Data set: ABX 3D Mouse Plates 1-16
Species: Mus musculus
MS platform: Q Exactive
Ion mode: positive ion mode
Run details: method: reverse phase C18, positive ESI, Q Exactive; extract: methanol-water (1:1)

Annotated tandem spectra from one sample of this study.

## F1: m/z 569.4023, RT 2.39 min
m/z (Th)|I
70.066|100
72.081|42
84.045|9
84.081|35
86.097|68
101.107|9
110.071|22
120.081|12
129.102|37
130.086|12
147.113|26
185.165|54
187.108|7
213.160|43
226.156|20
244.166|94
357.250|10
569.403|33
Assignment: Likely formula C28H52N6O6 ([M+H]+, ion C28H53N6O6+). Class: Polypeptides. Confidence 0.99.
Annotated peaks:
70.066 C4H8N+
72.081 C4H10N+
84.045 C4H6NO+
84.081 C5H10N+
86.097 C5H12N+
101.107 C5H13N2+
110.071 C5H8N3+
120.081 C8H10N+
130.086 C6H12NO2+
147.113 C6H15N2O2+
185.165 C10H21N2O+
187.108 C8H15N2O3+
213.160 C11H21N2O2+
226.156 C11H20N3O2+
244.166 C11H22N3O3+
357.250 C17H33N4O4+
569.403 precursor

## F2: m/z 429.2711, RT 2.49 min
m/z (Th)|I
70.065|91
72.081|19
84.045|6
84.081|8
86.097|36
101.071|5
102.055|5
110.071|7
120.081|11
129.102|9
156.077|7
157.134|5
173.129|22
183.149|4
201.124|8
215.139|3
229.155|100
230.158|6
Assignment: Likely formula C20H36N4O6 ([M+H]+, ion C20H37N4O6+). Confidence 0.99.
Chance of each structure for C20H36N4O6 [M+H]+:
CCC(C)C(NC(=O)C1CCCN1C(=O)C(NC(=O)C(N)C(C)O)C(C)C)C(=O)O (in silico), p=0.09
CC(C)CC(NC(=O)C1CCCN1C(=O)C(NC(=O)C(N)C(C)O)C(C)C)C(=O)O (in silico), p=0.03
none of these, p=0.88
Annotated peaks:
70.065 C4H8N+
72.081 C4H10N+
84.045 C4H6NO+
84.081 C5H10N+
86.097 C5H12N+
101.071 C4H9N2O+
102.055 C4H8NO2+
110.071 C5H8N3+
120.081 C8H10N+
156.077 C6H10N3O2+
157.134 C8H17N2O+
173.129 C8H17N2O2+
183.149 C10H19N2O+
201.124 C9H17N2O3+
229.155 C11H21N2O3+

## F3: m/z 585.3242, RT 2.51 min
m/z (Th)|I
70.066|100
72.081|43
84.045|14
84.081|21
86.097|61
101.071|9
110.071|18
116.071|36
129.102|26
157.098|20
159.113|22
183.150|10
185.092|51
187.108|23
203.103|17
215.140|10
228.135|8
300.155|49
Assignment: Composition C26H45N6O9+; not identified further. Class: Polypeptides. Confidence 0.91.
Annotated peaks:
70.066 C4H8N+
72.081 C4H10N+
84.045 C4H6NO+
84.081 C5H10N+
86.097 C5H12N+
101.071 C4H9N2O+
110.071 C5H8N3+
116.071 C5H10NO2+
157.098 C7H13N2O2+
159.113 C7H15N2O2+
183.150 C10H19N2O+
185.092 C8H13N2O3+
187.108 C8H15N2O3+
203.103 C8H15N2O4+
215.140 C10H19N2O3+
228.135 C10H18N3O3+
300.155 C13H22N3O5+

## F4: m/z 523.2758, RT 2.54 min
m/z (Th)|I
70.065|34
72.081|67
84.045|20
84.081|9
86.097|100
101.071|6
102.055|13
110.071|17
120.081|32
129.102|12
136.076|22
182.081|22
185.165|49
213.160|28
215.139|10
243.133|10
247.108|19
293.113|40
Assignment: Likely formula C25H38N4O8 ([M+H]+, ion C25H39N4O8+). Class: Polypeptides. Confidence 0.99.
Chance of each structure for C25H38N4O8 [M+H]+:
CC(C)CC(NC(=O)C(N)C(C)C)C(=O)NC(CCC(=O)O)C(=O)NC(Cc1ccc(O)cc1)C(=O)O (in silico), p=0.15
none of these, p=0.85
Annotated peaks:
70.065 C4H8N+
72.081 C4H10N+
84.045 C4H6NO+
84.081 C5H10N+
86.097 C5H12N+
101.071 C4H9N2O+
102.055 C4H8NO2+
110.071 C5H8N3+
120.081 C8H10N+
136.076 C8H10NO+
182.081 C9H12NO3+
185.165 C10H21N2O+
213.160 C11H21N2O2+
215.139 C10H19N2O3+
243.133 C11H19N2O4+
247.108 C13H15N2O3+
293.113 C14H17N2O5+

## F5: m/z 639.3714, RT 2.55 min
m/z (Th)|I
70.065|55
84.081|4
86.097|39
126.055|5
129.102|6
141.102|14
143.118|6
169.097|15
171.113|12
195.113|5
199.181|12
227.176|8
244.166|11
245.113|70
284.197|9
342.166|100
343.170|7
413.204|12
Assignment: Likely formula C30H50N6O9 ([M+H]+, ion C30H51N6O9+). Class: Polypeptides. Confidence 0.99.
Chance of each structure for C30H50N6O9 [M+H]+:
CCC(C)C(N)C(=O)NC(C(=O)NC(C)C(=O)N1CCCC1C(=O)N1CCCC1C(=O)NC(CCC(=O)O)C(=O)O)C(C)CC (in silico), p=0.08
CCC(C)C(N)C(=O)NC(CC(C)C)C(=O)NC(C)C(=O)N1CCCC1C(=O)N1CCCC1C(=O)NC(CCC(=O)O)C(=O)O (in silico), p=0.03
none of these, p=0.89
Annotated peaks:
70.065 C4H8N+
84.081 C5H10N+
86.097 C5H12N+
126.055 C6H8NO2+
141.102 C7H13N2O+
143.118 C7H15N2O+
169.097 C8H13N2O2+
171.113 C8H15N2O2+
195.113 C10H15N2O2+
199.181 C11H23N2O+
227.176 C12H23N2O2+
244.166 C11H22N3O3+
245.113 C10H17N2O5+
284.197 C14H26N3O3+
342.166 C15H24N3O6+
413.204 C18H29N4O7+

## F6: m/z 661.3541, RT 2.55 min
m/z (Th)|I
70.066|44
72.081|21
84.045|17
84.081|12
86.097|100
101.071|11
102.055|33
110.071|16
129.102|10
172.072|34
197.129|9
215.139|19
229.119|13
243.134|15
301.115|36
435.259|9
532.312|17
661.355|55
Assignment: Likely formula C30H50N6O9 ([M+Na]+, ion C30H50N6NaO9+). Class: Polypeptides. Another ion of the same compound would help confirm this. Confidence 0.93.
Annotated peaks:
70.066 C4H8N+
72.081 C4H10N+
84.045 C4H6NO+
84.081 C5H10N+
86.097 C5H12N+
101.071 C4H9N2O+
102.055 C4H8NO2+
110.071 C5H8N3+
172.072 C6H10N3O3+
197.129 C10H17N2O2+
215.139 C10H19N2O3+
301.115 C11H17N4O6+
532.312 C25H43N5NaO6+
661.355 precursor

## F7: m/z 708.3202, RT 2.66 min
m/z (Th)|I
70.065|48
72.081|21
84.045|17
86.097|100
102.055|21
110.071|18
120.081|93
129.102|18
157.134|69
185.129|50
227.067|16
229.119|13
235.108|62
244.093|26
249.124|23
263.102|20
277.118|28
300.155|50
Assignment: Likely formula C31H45N7O12 ([M+H]+, ion C31H46N7O12+). Confidence 0.98.
Annotated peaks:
70.065 C4H8N+
72.081 C4H10N+
84.045 C4H6NO+
86.097 C5H12N+
102.055 C4H8NO2+
110.071 C5H8N3+
120.081 C8H10N+
157.134 C8H17N2O+
185.129 C9H17N2O2+
229.119 C10H17N2O4+
235.108 C12H15N2O3+
244.093 C9H14N3O5+
249.124 C13H17N2O3+
263.102 C11H13N5O3+•
277.118 C14H17N2O4+
300.155 C13H22N3O5+

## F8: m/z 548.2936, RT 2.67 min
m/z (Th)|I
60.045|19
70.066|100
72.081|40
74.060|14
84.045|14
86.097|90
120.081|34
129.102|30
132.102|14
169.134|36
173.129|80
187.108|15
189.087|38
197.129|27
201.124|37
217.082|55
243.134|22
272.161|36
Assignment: Likely formula C23H41N5O10 ([M+H]+, ion C23H42N5O10+). Confidence 0.91.
Annotated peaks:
60.045 C2H6NO+
70.066 C4H8N+
72.081 C4H10N+
74.060 C3H8NO+
84.045 C4H6NO+
86.097 C5H12N+
120.081 C8H10N+
132.102 C6H14NO2+
169.134 C9H17N2O+
173.129 C8H17N2O2+
187.108 C8H15N2O3+
189.087 C7H13N2O4+
197.129 C10H17N2O2+
201.124 C9H17N2O3+
217.082 C8H13N2O5+
243.134 C11H19N2O4+
272.161 C12H22N3O4+

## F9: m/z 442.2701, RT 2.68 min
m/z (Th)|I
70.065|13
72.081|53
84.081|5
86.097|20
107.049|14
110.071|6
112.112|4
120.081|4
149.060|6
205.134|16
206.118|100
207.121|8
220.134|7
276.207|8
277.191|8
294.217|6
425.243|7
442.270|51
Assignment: Likely formula C25H35N3O4 ([M+H]+, ion C25H36N3O4+). Class: Phenols. Confidence 0.95.
Chance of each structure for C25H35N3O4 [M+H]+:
NCCCCN(CCCNC(=O)CCc1ccc(O)cc1)C(=O)CCc1ccc(O)cc1 (in silico), p=0.17
O=C(CCc1ccc(O)cc1)NCCCCNCCCNC(=O)CCc1ccc(O)cc1 (in silico), p=0.03
none of these, p=0.80
Annotated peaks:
70.065 C4H8N+
72.081 C4H10N+
84.081 C5H10N+
86.097 C5H12N+
107.049 C7H7O+
110.071 C5H8N3+
120.081 C8H10N+
149.060 C9H9O2+
205.134 C12H17N2O+
206.118 C12H16NO2+
220.134 C13H18NO2+
276.207 C16H26N3O+
277.191 C16H25N2O2+
294.217 C16H28N3O2+
425.243 C25H33N2O4+
442.270 precursor

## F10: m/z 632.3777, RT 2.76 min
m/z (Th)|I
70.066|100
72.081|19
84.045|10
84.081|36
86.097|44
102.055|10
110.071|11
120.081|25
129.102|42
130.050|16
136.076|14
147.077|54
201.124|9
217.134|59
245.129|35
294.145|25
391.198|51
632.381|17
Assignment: Likely formula C31H49N7O7 ([M+H]+, ion C31H50N7O7+). Class: Polypeptides. Confidence 0.91.
Annotated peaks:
70.066 C4H8N+
72.081 C4H10N+
84.045 C4H6NO+
84.081 C5H10N+
86.097 C5H12N+
102.055 C4H8NO2+
110.071 C5H8N3+
120.081 C8H10N+
130.050 C5H8NO3+
136.076 C8H10NO+
147.077 C5H11N2O3+
201.124 C9H17N2O3+
217.134 C13H17N2O+
245.129 C14H17N2O2+
294.145 C14H20N3O4+
391.198 C19H27N4O5+
632.381 precursor

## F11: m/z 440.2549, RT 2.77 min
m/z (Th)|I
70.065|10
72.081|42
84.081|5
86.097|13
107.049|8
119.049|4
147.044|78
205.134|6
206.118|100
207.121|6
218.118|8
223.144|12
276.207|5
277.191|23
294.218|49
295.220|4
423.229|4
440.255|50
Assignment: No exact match. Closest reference: Dicoumaroyl Spermidine, O=C(C=Cc1ccc(O)cc1)NCCCCNCCCNC(=O)C=Cc1ccc(O)cc1 ([M+H]+ 438.2387), shifted by +2.0157 (+H2). (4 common, 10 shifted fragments) Formula C25H33N3O4, [M+H]+. The link is tentative.
Annotated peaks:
72.081 C4H10N+
119.049 C8H7O+
147.044 C9H7O2+
205.134 C12H17N2O+
206.118 C12H16NO2+
223.144 C12H19N2O2+
276.207 C16H26N3O+
277.191 C16H25N2O2+
294.218 C16H28N3O2+
423.229 C25H31N2O4+
440.255 precursor

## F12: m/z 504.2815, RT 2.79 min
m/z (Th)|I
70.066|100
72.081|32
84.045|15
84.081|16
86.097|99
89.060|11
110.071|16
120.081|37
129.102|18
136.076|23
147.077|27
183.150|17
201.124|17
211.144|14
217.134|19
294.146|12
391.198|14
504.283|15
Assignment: Likely formula C25H37N5O6 ([M+H]+, ion C25H38N5O6+). Class: Polypeptides. Confidence 0.98.
Chance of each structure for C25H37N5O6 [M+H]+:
CC(C)CC(N)C(=O)N1CCCC1C(=O)NC(Cc1ccccc1)C(=O)NC(CCC(N)=O)C(=O)O (in silico), p=0.17
CCC(C)C(N)C(=O)N1CCCC1C(=O)NC(Cc1ccccc1)C(=O)NC(CCC(N)=O)C(=O)O (in silico), p=0.04
none of these, p=0.79
Annotated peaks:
70.066 C4H8N+
72.081 C4H10N+
84.045 C4H6NO+
84.081 C5H10N+
86.097 C5H12N+
110.071 C5H8N3+
120.081 C8H10N+
136.076 C8H10NO+
147.077 C5H11N2O3+
183.150 C10H19N2O+
201.124 C9H17N2O3+
211.144 C11H19N2O2+
217.134 C13H17N2O+
294.146 C14H20N3O4+
391.198 C19H27N4O5+
504.283 precursor

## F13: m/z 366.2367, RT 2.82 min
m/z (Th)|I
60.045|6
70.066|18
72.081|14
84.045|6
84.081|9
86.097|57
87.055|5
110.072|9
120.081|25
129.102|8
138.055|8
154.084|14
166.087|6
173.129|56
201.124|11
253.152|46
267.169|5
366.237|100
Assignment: Likely formula C17H33N3O4 ([M+Na]+, ion C17H33N3NaO4+). Confidence 0.97.
Annotated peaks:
60.045 C2H6NO+
70.066 C4H8N+
72.081 C4H10N+
84.045 C4H6NO+
84.081 C5H10N+
86.097 C5H12N+
87.055 C3H7N2O+
110.072 C5H8N3+
120.081 C8H10N+
138.055 C7H8NO2+
154.084 C6H13NNaO2+
166.087 C9H12NO2+
173.129 C8H17N2O2+
201.124 C9H17N2O3+
253.152 C11H22N2NaO3+
267.169 C12H24N2NaO3+
366.237 precursor

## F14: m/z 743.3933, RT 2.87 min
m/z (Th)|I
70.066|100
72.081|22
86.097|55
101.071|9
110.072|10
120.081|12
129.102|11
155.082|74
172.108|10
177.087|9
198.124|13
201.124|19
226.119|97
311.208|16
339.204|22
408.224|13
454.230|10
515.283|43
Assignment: Likely formula C32H54N8O12 ([M+H]+, ion C32H55N8O12+). Confidence 0.95.
Annotated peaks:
70.066 C4H8N+
72.081 C4H10N+
86.097 C5H12N+
101.071 C4H9N2O+
110.072 C5H8N3+
120.081 C8H10N+
155.082 C7H11N2O2+
172.108 C7H14N3O2+
177.087 C6H13N2O4+
198.124 C9H16N3O2+
201.124 C9H17N2O3+
226.119 C10H16N3O3+

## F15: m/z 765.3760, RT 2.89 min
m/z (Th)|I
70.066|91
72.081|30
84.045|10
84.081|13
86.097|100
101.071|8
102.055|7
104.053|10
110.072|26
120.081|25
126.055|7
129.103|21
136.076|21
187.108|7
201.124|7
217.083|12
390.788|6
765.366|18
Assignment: Likely formula C32H54N8O12 ([M+Na]+, ion C32H54N8NaO12+). Another ion of the same compound would help confirm this. Confidence 0.90.
Annotated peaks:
70.066 C4H8N+
72.081 C4H10N+
84.045 C4H6NO+
84.081 C5H10N+
86.097 C5H12N+
101.071 C4H9N2O+
102.055 C4H8NO2+
110.072 C5H8N3+
120.081 C8H10N+
126.055 C6H8NO2+
136.076 C8H10NO+
187.108 C8H15N2O3+
201.124 C9H17N2O3+

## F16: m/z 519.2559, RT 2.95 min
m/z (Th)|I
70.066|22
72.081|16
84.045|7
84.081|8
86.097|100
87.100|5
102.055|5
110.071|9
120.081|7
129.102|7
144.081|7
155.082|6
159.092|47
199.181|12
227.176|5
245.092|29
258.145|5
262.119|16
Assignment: Likely formula C24H34N6O7 ([M+H]+, ion C24H35N6O7+). Class: Polypeptides. Confidence 0.97.
Chance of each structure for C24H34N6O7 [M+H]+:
CC(C)CC(NC(=O)C(CO)NC(=O)CN)C(=O)NC(Cc1c[nH]c2ccccc12)C(=O)NCC(=O)O (in silico), p=0.17
none of these, p=0.83
Annotated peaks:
70.066 C4H8N+
72.081 C4H10N+
84.045 C4H6NO+
84.081 C5H10N+
86.097 C5H12N+
102.055 C4H8NO2+
110.071 C5H8N3+
120.081 C8H10N+
144.081 C10H10N+
155.082 C7H11N2O2+
159.092 C10H11N2+
199.181 C11H23N2O+
227.176 C12H23N2O2+
245.092 C13H13N2O3+
258.145 C11H20N3O4+
262.119 C13H16N3O3+

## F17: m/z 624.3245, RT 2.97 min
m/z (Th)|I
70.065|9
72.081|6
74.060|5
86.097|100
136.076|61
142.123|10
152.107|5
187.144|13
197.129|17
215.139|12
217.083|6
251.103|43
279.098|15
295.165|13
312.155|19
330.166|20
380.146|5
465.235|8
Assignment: Likely formula C29H45N5O10 ([M+H]+, ion C29H46N5O10+). Class: Polypeptides. Confidence 0.94.
Annotated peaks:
70.065 C4H8N+
72.081 C4H10N+
74.060 C3H8NO+
86.097 C5H12N+
136.076 C8H10NO+
142.123 C8H16NO+
152.107 C9H14NO+
187.144 C9H19N2O2+
197.129 C10H17N2O2+
215.139 C10H19N2O3+
217.083 C8H13N2O5+
251.103 C12H15N2O4+
279.098 C13H15N2O5+
295.165 C15H23N2O4+
312.155 C14H22N3O5+
330.166 C14H24N3O6+
380.146 C17H22N3O7+
465.235 C22H33N4O7+

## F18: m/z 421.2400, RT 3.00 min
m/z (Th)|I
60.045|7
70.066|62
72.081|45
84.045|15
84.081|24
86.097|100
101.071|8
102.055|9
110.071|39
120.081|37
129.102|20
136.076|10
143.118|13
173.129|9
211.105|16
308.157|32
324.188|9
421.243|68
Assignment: Likely formula C19H34N4O5 ([M+Na]+, ion C19H34N4NaO5+). Confidence 0.93.
Chance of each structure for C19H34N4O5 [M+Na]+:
Ile-Gly-Leu-Pro, CCC(C)C(N)C(=O)NCC(=O)NC(CC(C)C)C(=O)N1CCCC1C(=O)O, p=0.07
CCC(C)C(N)C(=O)NCC(=O)NC(C(=O)N1CCCC1C(=O)O)C(C)CC (in silico), p=0.06
CCC(C)C(NC(=O)CNC(=O)C(N)CC(C)C)C(=O)N1CCCC1C(=O)O (in silico), p=0.03
none of these, p=0.84
Annotated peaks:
60.045 C2H6NO+
70.066 C4H8N+
72.081 C4H10N+
84.045 C4H6NO+
84.081 C5H10N+
86.097 C5H12N+
101.071 C4H9N2O+
102.055 C4H8NO2+
110.071 C5H8N3+
120.081 C8H10N+
136.076 C8H10NO+
143.118 C7H15N2O+
173.129 C8H17N2O2+
211.105 C8H16N2NaO3+
308.157 C13H23N3NaO4+
324.188 C14H27N3NaO4+
421.243 precursor

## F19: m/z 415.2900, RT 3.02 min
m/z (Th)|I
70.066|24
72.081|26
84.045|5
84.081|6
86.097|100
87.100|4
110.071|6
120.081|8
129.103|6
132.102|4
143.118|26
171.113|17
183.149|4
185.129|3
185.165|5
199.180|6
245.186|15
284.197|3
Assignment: Likely formula C20H38N4O5 ([M+H]+, ion C20H39N4O5+). Class: Polypeptides. Confidence 0.97.
Annotated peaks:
70.066 C4H8N+
72.081 C4H10N+
84.045 C4H6NO+
84.081 C5H10N+
86.097 C5H12N+
110.071 C5H8N3+
120.081 C8H10N+
143.118 C7H15N2O+
171.113 C8H15N2O2+
185.165 C10H21N2O+
199.180 C11H23N2O+
245.186 C12H25N2O3+

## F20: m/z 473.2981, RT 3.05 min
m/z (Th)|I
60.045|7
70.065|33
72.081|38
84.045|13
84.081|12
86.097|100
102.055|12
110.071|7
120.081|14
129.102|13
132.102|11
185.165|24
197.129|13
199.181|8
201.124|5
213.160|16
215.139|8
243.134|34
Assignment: Likely formula C22H40N4O7 ([M+H]+, ion C22H41N4O7+). Confidence 0.98.
Annotated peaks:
60.045 C2H6NO+
70.065 C4H8N+
72.081 C4H10N+
84.045 C4H6NO+
84.081 C5H10N+
86.097 C5H12N+
102.055 C4H8NO2+
110.071 C5H8N3+
120.081 C8H10N+
132.102 C6H14NO2+
185.165 C10H21N2O+
197.129 C10H17N2O2+
199.181 C11H23N2O+
201.124 C9H17N2O3+
213.160 C11H21N2O2+
215.139 C10H19N2O3+
243.134 C11H19N2O4+
